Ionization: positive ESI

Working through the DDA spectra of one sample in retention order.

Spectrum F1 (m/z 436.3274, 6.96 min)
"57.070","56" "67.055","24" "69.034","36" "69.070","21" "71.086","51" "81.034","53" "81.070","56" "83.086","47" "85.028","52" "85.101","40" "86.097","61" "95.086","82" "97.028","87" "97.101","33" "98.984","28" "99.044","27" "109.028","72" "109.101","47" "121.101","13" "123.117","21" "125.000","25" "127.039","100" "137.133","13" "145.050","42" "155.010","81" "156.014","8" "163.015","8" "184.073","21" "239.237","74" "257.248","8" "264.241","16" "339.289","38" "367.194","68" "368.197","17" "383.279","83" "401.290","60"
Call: Composition C22H46NO7+; not identified further.
Peak assignments: 57.070: C4H9+ | 67.055: C5H7+ | 69.034: C4H5O+ | 69.070: C5H9+ | 71.086: C5H11+ | 81.034: C5H5O+ | 81.070: C6H9+ | 83.086: C6H11+ | 85.028: C4H5O2+ | 85.101: C6H13+ | 95.086: C7H11+ | 97.028: C5H5O2+ | 97.101: C7H13+ | 99.044: C5H7O2+ | 109.028: C6H5O2+ | 109.101: C8H13+ | 121.101: C9H13+ | 123.117: C9H15+ | 127.039: C6H7O3+ | 137.133: C10H17+ | 145.050: C6H9O4+ | 184.073: C9H12O4+• | 239.237: C16H31O+ | 257.248: C16H33O2+ | 339.289: C21H39O3+ | 383.279: C22H39O5+ | 401.290: C22H41O6+

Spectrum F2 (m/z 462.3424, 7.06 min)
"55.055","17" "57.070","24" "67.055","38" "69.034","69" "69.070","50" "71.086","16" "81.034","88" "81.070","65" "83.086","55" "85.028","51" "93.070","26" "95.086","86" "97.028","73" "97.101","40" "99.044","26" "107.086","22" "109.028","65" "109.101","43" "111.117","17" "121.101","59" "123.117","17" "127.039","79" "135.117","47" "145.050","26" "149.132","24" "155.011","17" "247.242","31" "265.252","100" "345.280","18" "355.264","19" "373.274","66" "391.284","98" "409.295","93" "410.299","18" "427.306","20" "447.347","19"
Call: Ion C24H48NO7+, likely [M+NH4]+ of C24H44O7; structure open.
Peak assignments: 55.055: C4H7+ | 57.070: C4H9+ | 67.055: C5H7+ | 69.034: C4H5O+ | 69.070: C5H9+ | 71.086: C5H11+ | 81.034: C5H5O+ | 81.070: C6H9+ | 83.086: C6H11+ | 85.028: C4H5O2+ | 93.070: C7H9+ | 95.086: C7H11+ | 97.028: C5H5O2+ | 97.101: C7H13+ | 99.044: C5H7O2+ | 107.086: C8H11+ | 109.028: C6H5O2+ | 109.101: C8H13+ | 111.117: C8H15+ | 121.101: C9H13+ | 123.117: C9H15+ | 127.039: C6H7O3+ | 135.117: C10H15+ | 145.050: C6H9O4+ | 149.132: C11H17+ | 247.242: C18H31+ | 265.252: C18H33O+ | 345.280: C23H37O2+ | 373.274: C24H37O3+ | 391.284: C24H39O4+ | 409.295: C24H41O5+ | 427.306: C24H43O6+

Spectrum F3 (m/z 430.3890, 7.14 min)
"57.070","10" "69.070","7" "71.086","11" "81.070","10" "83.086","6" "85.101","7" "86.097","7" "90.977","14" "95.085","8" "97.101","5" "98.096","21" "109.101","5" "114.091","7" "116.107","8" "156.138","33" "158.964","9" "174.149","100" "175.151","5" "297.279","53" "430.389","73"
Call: Ion C25H52NO4+, likely [M+H]+ of C25H51NO4; structure open. Likely class: Fatty Acyls.
Possible structures for C25H51NO4 [M+H]+ (probability): CCCCCCCCCCCCCCCC(=O)OC(C)CN(CC(C)O)CC(C)O (in silico), p=0.19 | none of these, p=0.81
Peak assignments: 57.070: C4H9+ | 69.070: C5H9+ | 71.086: C5H11+ | 81.070: C6H9+ | 83.086: C6H11+ | 85.101: C6H13+ | 86.097: C5H12N+ | 95.085: C7H11+ | 97.101: C7H13+ | 98.096: C6H12N+ | 109.101: C8H13+ | 114.091: C6H12NO+ | 116.107: C6H14NO+ | 156.138: C9H18NO+ | 174.149: C9H20NO2+ | 297.279: C19H37O2+ | 430.389: precursor

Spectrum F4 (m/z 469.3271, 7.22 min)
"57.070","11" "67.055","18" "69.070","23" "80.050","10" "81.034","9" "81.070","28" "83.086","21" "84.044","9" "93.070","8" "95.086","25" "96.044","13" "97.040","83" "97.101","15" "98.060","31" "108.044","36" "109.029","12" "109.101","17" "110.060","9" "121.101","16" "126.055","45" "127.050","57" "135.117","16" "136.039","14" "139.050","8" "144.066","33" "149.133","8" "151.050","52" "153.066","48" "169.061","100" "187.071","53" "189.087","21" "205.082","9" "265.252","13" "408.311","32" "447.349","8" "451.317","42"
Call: Composition C25H45N2O6+; not identified further.
Possible structures for C25H44N2O6 [M+H]+ (probability): CCCCCCCCC=CCCCCCCCC(=O)OCC1OC2NC(=O)NC2C(O)C1O (in silico), p=0.11 | none of these, p=0.89
Peak assignments: 57.070: C4H9+ | 67.055: C5H7+ | 69.070: C5H9+ | 80.050: C5H6N+ | 81.034: C5H5O+ | 81.070: C6H9+ | 83.086: C6H11+ | 84.044: C4H6NO+ | 93.070: C7H9+ | 95.086: C7H11+ | 96.044: C5H6NO+ | 97.040: C4H5N2O+ | 97.101: C7H13+ | 98.060: C5H8NO+ | 108.044: C6H6NO+ | 109.029: C6H5O2+ | 109.101: C8H13+ | 110.060: C6H8NO+ | 121.101: C9H13+ | 126.055: C6H8NO2+ | 127.050: C5H7N2O2+ | 135.117: C10H15+ | 136.039: C7H6NO2+ | 139.050: C6H7N2O2+ | 144.066: C6H10NO3+ | 149.133: C11H17+ | 151.050: C7H7N2O2+ | 153.066: C7H9N2O2+ | 169.061: C7H9N2O3+ | 187.071: C7H11N2O4+ | 189.087: C7H13N2O4+ | 205.082: C7H13N2O5+ | 265.252: C18H33O+ | 408.311: C24H42NO4+ | 451.317: C25H43N2O5+

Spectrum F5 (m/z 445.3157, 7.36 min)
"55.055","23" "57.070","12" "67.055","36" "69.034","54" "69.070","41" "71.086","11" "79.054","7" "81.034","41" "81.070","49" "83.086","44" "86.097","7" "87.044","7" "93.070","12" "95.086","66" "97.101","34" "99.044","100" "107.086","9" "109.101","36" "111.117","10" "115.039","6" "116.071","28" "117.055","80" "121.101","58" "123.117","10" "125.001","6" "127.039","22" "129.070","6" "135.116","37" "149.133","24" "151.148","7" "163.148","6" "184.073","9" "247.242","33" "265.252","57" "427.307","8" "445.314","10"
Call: Tentative composition C24H45O7+.
Peak assignments: 55.055: C4H7+ | 57.070: C4H9+ | 67.055: C5H7+ | 69.034: C4H5O+ | 69.070: C5H9+ | 71.086: C5H11+ | 79.054: C6H7+ | 81.034: C5H5O+ | 81.070: C6H9+ | 83.086: C6H11+ | 87.044: C4H7O2+ | 93.070: C7H9+ | 95.086: C7H11+ | 97.101: C7H13+ | 99.044: C5H7O2+ | 107.086: C8H11+ | 109.101: C8H13+ | 111.117: C8H15+ | 115.039: C5H7O3+ | 117.055: C5H9O3+ | 121.101: C9H13+ | 123.117: C9H15+ | 127.039: C6H7O3+ | 129.070: C10H9+ | 135.116: C10H15+ | 149.133: C11H17+ | 151.148: C11H19+ | 163.148: C12H19+ | 247.242: C18H31+ | 265.252: C18H33O+ | 427.307: C24H43O6+ | 445.314: precursor

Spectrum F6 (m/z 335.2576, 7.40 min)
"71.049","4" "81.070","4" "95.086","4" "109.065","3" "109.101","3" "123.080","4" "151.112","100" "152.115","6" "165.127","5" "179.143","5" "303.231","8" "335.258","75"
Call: Ion C21H35O3+, likely [M+H]+ of C21H34O3; structure open.
Possible structures for C21H34O3 [M+H]+ (probability): CCCc1oc(C=CCCCCCCCCC(=O)OC)c(C)c1C (in silico), p=0.16 | COC(=O)CC(C)CCC1(C)C2=C(CCC1C)C(C)(C)C(=O)CC2, p=0.03 | none of these, p=0.81
Peak assignments: 71.049: C4H7O+ | 81.070: C6H9+ | 151.112: C10H15O+ | 165.127: C11H17O+ | 179.143: C12H19O+ | 335.258: precursor

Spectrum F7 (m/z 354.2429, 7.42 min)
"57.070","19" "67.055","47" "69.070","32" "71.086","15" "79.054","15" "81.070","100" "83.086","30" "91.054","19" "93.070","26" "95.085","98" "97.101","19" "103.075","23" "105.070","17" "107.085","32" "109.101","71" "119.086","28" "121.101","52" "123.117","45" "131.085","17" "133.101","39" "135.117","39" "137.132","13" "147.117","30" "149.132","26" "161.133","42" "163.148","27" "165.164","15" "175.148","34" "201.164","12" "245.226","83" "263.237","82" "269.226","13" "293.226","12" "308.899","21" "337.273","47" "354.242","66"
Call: Precursor ion composition C23H32NO2+; no structure assigned.
Peak assignments: 57.070: C4H9+ | 67.055: C5H7+ | 69.070: C5H9+ | 71.086: C5H11+ | 79.054: C6H7+ | 81.070: C6H9+ | 83.086: C6H11+ | 91.054: C7H7+ | 93.070: C7H9+ | 95.085: C7H11+ | 97.101: C7H13+ | 103.075: C5H11O2+ | 105.070: C8H9+ | 107.085: C8H11+ | 109.101: C8H13+ | 119.086: C9H11+ | 121.101: C9H13+ | 123.117: C9H15+ | 131.085: C10H11+ | 133.101: C10H13+ | 135.117: C10H15+ | 137.132: C10H17+ | 147.117: C11H15+ | 149.132: C11H17+ | 161.133: C12H17+ | 163.148: C12H19+ | 165.164: C12H21+ | 175.148: C13H19+ | 201.164: C15H21+ | 245.226: C18H29+ | 269.226: C20H29+ | 293.226: C22H29+ | 354.242: precursor

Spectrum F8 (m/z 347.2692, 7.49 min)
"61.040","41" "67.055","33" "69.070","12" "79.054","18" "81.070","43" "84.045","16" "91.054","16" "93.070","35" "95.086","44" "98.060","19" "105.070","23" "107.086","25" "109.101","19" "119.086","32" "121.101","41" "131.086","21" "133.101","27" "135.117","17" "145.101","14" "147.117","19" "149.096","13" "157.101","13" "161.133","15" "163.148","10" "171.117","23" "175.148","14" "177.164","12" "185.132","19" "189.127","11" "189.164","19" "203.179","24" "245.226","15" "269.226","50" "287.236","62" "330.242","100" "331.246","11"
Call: Ion C21H35N2O2+, likely [M+H]+ of C21H34N2O2; structure open.
Possible structures for C21H34N2O2 [M+H]+ (probability): CCCCCC=CCC=CCC=CCC=CCCCC(=O)NC(N)=O (in silico), p=0.19 | none of these, p=0.81
Peak assignments: 67.055: C5H7+ | 69.070: C5H9+ | 79.054: C6H7+ | 81.070: C6H9+ | 84.045: C4H6NO+ | 91.054: C7H7+ | 93.070: C7H9+ | 95.086: C7H11+ | 98.060: C5H8NO+ | 105.070: C8H9+ | 107.086: C8H11+ | 109.101: C8H13+ | 119.086: C9H11+ | 121.101: C9H13+ | 131.086: C10H11+ | 133.101: C10H13+ | 135.117: C10H15+ | 145.101: C11H13+ | 147.117: C11H15+ | 149.096: C10H13O+ | 157.101: C12H13+ | 161.133: C12H17+ | 163.148: C12H19+ | 171.117: C13H15+ | 175.148: C13H19+ | 177.164: C13H21+ | 185.132: C14H17+ | 189.127: C13H17O+ | 189.164: C14H21+ | 203.179: C15H23+ | 245.226: C18H29+ | 269.226: C20H29+ | 287.236: C20H31O+ | 330.242: C21H32NO2+

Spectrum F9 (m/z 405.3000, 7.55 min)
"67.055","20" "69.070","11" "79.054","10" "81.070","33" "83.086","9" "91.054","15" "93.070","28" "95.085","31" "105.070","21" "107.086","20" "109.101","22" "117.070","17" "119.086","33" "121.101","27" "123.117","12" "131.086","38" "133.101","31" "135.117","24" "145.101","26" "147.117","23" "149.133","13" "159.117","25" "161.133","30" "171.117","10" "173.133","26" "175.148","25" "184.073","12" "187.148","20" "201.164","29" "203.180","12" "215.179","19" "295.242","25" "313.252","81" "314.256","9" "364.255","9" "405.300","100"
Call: Composition C25H41O4+; not identified further. Likely class: Glycerolipids.
Peak assignments: 67.055: C5H7+ | 69.070: C5H9+ | 79.054: C6H7+ | 81.070: C6H9+ | 83.086: C6H11+ | 91.054: C7H7+ | 93.070: C7H9+ | 95.085: C7H11+ | 105.070: C8H9+ | 107.086: C8H11+ | 109.101: C8H13+ | 117.070: C9H9+ | 119.086: C9H11+ | 121.101: C9H13+ | 123.117: C9H15+ | 131.086: C10H11+ | 133.101: C10H13+ | 135.117: C10H15+ | 145.101: C11H13+ | 147.117: C11H15+ | 149.133: C11H17+ | 159.117: C12H15+ | 161.133: C12H17+ | 171.117: C13H15+ | 173.133: C13H17+ | 175.148: C13H19+ | 184.073: C9H12O4+• | 187.148: C14H19+ | 201.164: C15H21+ | 203.180: C15H23+ | 215.179: C16H23+ | 295.242: C22H31+ | 313.252: C22H33O+ | 405.300: precursor

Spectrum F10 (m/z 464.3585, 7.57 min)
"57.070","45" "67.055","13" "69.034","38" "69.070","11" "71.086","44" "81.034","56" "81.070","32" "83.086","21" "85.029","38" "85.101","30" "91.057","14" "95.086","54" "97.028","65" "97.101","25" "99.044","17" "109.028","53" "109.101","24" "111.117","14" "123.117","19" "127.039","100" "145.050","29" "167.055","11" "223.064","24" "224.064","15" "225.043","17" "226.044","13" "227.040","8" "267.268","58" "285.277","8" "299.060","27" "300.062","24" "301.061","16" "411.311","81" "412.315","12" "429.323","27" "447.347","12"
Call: Ion C24H50NO7+, likely [M+NH4]+ of C24H46O7; structure open.
Possible structures for C24H46O7 [M+NH4]+ (probability): CCCCCCCCCCCCCCCCCC(=O)OCC1OC(O)C(O)C(O)C1O, p=0.19 | CCCCCCCCCCCCCCCCCC(=O)OC1C(O)C(O)C(O)C(O)C1O, p=0.06 | CCCCCCCCCCCCCCCC(=O)OCC1OC(OCC)C(O)C(O)C1O, p=0.05 | none of these, p=0.70
Peak assignments: 57.070: C4H9+ | 67.055: C5H7+ | 69.034: C4H5O+ | 69.070: C5H9+ | 71.086: C5H11+ | 81.034: C5H5O+ | 81.070: C6H9+ | 83.086: C6H11+ | 85.029: C4H5O2+ | 85.101: C6H13+ | 95.086: C7H11+ | 97.028: C5H5O2+ | 97.101: C7H13+ | 99.044: C5H7O2+ | 109.028: C6H5O2+ | 109.101: C8H13+ | 111.117: C8H15+ | 123.117: C9H15+ | 127.039: C6H7O3+ | 145.050: C6H9O4+ | 167.055: C5H11O6+ | 267.268: C18H35O+ | 411.311: C24H43O5+ | 429.323: C24H45O6+

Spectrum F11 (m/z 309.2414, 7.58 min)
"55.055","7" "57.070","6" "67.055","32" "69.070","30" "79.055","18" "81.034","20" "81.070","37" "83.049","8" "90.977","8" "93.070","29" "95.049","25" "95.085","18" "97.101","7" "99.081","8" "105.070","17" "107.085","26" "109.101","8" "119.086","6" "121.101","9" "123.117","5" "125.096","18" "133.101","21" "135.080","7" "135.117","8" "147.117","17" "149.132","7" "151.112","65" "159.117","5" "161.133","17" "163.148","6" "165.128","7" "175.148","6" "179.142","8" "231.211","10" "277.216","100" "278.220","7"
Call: Composition C19H33O3+; not identified further. Likely class: Fatty Acyls. Possibly formed in the source.
Peak assignments: 55.055: C4H7+ | 57.070: C4H9+ | 67.055: C5H7+ | 69.070: C5H9+ | 79.055: C6H7+ | 81.034: C5H5O+ | 81.070: C6H9+ | 83.049: C5H7O+ | 93.070: C7H9+ | 95.049: C6H7O+ | 95.085: C7H11+ | 97.101: C7H13+ | 99.081: C6H11O+ | 105.070: C8H9+ | 107.085: C8H11+ | 109.101: C8H13+ | 119.086: C9H11+ | 121.101: C9H13+ | 123.117: C9H15+ | 125.096: C8H13O+ | 133.101: C10H13+ | 135.080: C9H11O+ | 135.117: C10H15+ | 147.117: C11H15+ | 149.132: C11H17+ | 151.112: C10H15O+ | 159.117: C12H15+ | 161.133: C12H17+ | 163.148: C12H19+ | 165.128: C11H17O+ | 175.148: C13H19+ | 179.142: C12H19O+ | 231.211: C17H27+ | 277.216: C18H29O2+

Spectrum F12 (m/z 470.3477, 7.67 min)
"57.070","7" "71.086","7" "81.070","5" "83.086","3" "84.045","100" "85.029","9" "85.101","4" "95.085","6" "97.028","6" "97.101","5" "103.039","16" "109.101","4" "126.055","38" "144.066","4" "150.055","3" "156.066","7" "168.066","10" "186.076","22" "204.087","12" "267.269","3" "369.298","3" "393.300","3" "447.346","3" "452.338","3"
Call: Composition C26H48NO6+; not identified further.
Peak assignments: 57.070: C4H9+ | 71.086: C5H11+ | 81.070: C6H9+ | 84.045: C4H6NO+ | 85.029: C4H5O2+ | 85.101: C6H13+ | 95.085: C7H11+ | 97.028: C5H5O2+ | 97.101: C7H13+ | 103.039: C4H7O3+ | 109.101: C8H13+ | 126.055: C6H8NO2+ | 156.066: C7H10NO3+ | 168.066: C8H10NO3+ | 186.076: C8H12NO4+ | 204.087: C8H14NO5+

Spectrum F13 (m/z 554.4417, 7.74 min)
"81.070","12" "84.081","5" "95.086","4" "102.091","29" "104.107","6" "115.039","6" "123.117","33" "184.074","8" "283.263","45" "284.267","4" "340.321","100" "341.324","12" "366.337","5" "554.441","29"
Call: Composition C32H60NO6+; not identified further. Likely class: Fatty Acyls.
Peak assignments: 81.070: C6H9+ | 84.081: C5H10N+ | 95.086: C7H11+ | 102.091: C5H12NO+ | 104.107: C5H14NO+ | 115.039: C5H7O3+ | 123.117: C9H15+ | 283.263: C18H35O2+ | 340.321: C21H42NO2+ | 366.337: C23H44NO2+ | 554.441: precursor

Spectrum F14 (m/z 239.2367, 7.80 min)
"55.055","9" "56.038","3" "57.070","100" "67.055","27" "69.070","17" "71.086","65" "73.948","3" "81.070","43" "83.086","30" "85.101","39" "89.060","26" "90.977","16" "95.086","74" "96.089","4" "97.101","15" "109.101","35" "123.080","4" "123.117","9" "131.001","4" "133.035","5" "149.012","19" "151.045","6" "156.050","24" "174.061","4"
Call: Composition C16H31O+; not identified further. Likely class: Fatty Acyls.
Peak assignments: 55.055: C4H7+ | 57.070: C4H9+ | 67.055: C5H7+ | 69.070: C5H9+ | 71.086: C5H11+ | 81.070: C6H9+ | 83.086: C6H11+ | 85.101: C6H13+ | 95.086: C7H11+ | 97.101: C7H13+ | 109.101: C8H13+ | 123.117: C9H15+

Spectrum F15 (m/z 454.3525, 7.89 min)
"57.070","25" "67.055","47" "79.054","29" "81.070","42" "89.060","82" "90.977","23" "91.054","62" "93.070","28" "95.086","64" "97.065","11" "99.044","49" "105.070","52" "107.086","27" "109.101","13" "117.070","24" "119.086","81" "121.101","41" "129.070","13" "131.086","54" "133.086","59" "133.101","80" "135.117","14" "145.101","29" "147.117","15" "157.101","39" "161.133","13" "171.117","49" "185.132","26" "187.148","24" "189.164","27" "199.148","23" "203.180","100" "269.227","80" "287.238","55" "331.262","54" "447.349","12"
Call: Ion C26H48NO5+, likely [M+NH4]+ of C26H44O5; structure open.
Possible structures for C26H44O5 [M+NH4]+ (probability): CCCCCC=CCC=CCC=CCC=CCCCC(=O)OCCOCCOCCO (in silico), p=0.16 | none of these, p=0.84
Peak assignments: 57.070: C4H9+ | 67.055: C5H7+ | 79.054: C6H7+ | 81.070: C6H9+ | 91.054: C7H7+ | 93.070: C7H9+ | 95.086: C7H11+ | 97.065: C6H9O+ | 99.044: C5H7O2+ | 105.070: C8H9+ | 107.086: C8H11+ | 109.101: C8H13+ | 117.070: C9H9+ | 119.086: C9H11+ | 121.101: C9H13+ | 129.070: C10H9+ | 131.086: C10H11+ | 133.101: C10H13+ | 135.117: C10H15+ | 145.101: C11H13+ | 147.117: C11H15+ | 157.101: C12H13+ | 161.133: C12H17+ | 171.117: C13H15+ | 185.132: C14H17+ | 187.148: C14H19+ | 189.164: C14H21+ | 199.148: C15H19+ | 203.180: C15H23+

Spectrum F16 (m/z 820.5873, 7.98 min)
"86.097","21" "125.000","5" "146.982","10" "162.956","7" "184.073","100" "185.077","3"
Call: Ion C47H83NO8P+, likely [M+H]+ of C47H82NO8P; structure open. Likely class: Glycerophospholipids.
Peak assignments: 86.097: C5H12N+ | 125.000: C2H6O4P+ | 184.073: C5H15NO4P+

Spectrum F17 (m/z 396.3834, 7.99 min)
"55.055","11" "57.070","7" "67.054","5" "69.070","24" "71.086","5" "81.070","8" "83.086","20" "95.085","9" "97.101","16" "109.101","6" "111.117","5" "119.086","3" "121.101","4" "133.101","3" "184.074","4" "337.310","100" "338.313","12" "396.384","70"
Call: Ion C25H50NO2+, likely [M]+ of C25H50NO2; structure open.
Peak assignments: 55.055: C4H7+ | 57.070: C4H9+ | 67.054: C5H7+ | 69.070: C5H9+ | 71.086: C5H11+ | 81.070: C6H9+ | 83.086: C6H11+ | 95.085: C7H11+ | 97.101: C7H13+ | 109.101: C8H13+ | 111.117: C8H15+ | 337.310: C22H41O2+ | 396.384: precursor

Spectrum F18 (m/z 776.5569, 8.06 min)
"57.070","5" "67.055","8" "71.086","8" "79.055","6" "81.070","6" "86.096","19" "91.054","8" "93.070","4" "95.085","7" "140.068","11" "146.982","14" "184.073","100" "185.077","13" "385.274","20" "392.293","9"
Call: Composition C45H79NO7P+; not identified further. Likely class: Glycerophospholipids.
Peak assignments: 57.070: C4H9+ | 67.055: C5H7+ | 71.086: C5H11+ | 79.055: C6H7+ | 81.070: C6H9+ | 86.096: C5H12N+ | 91.054: C7H7+ | 95.085: C7H11+ | 184.073: C5H15NO4P+ | 385.274: C25H37O3+ | 392.293: C20H43NO4P+
